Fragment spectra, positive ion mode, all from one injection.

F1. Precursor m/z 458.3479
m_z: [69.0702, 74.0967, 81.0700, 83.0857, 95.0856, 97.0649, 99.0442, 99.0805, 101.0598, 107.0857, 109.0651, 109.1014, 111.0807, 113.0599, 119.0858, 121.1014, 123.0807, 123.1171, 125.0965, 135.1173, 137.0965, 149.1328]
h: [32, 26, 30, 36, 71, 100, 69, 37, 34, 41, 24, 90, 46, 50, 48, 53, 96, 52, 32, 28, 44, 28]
label: ["C5H9+", null, "C6H9+", "C6H11+", "C7H11+", "C6H9O+", "C5H7O2+", "C6H11O+", "C5H9O2+", "C8H11+", "C7H9O+", "C8H13+", "C7H11O+", "C6H9O2+", "C9H11+", null, null, "C9H15+", "C8H13O+", "C10H15+", null, "C11H17+"]
Call: The ion is C25H48NO6+. Observed at 308 s.

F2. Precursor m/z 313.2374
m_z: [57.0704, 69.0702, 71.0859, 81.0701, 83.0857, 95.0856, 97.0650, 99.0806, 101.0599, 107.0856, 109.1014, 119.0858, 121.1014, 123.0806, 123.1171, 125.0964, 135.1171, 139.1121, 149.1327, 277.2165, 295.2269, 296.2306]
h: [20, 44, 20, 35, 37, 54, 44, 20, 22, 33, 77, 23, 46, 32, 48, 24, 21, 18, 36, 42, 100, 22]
label: ["C4H9+", "C5H9+", "C5H11+", "C6H9+", "C6H11+", "C7H11+", "C6H9O+", "C6H11O+", null, "C8H11+", "C8H13+", "C9H11+", null, null, "C9H15+", "C8H13O+", "C10H15+", "C9H15O+", "C11H17+", "C18H29O2+", "C18H31O3+", null]
Call: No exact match. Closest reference: FA 18:2;O3 ([M+H-H2O]+ 311.2217), shifted by +2.0157 (+H2). 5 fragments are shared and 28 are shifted. That gives C18H33O4+. Treat the relationship as a lead only. Observed at 309 s.

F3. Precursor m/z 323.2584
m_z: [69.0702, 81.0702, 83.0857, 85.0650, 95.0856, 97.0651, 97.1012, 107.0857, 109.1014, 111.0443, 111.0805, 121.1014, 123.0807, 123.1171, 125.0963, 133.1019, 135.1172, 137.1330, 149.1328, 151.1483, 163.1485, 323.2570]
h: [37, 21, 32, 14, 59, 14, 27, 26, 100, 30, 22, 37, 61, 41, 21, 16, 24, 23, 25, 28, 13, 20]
label: ["C5H9+", "C6H9+", "C6H11+", "C5H9O+", "C7H11+", "C6H9O+", "C7H13+", "C8H11+", "C8H13+", null, "C7H11O+", null, null, "C9H15+", "C8H13O+", "C10H13+", "C10H15+", "C10H17+", "C11H17+", "C11H19+", "C12H19+", "C20H35O3+ (precursor)"]
Call: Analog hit: FA 18:1;O2 | [M+H-H2O]+ | delta +26.0157 | +C2H2. 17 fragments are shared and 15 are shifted. Ion formula C20H35O3+. The scaffold is a hypothesis. Observed at 310 s.

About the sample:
Organism: Mus musculus
Acquired on: Q Exactive
This injection: material: feces; treatment: mono-colonized with Prevotella copri
Data set: Mono-Colonized GF Reporter Mice
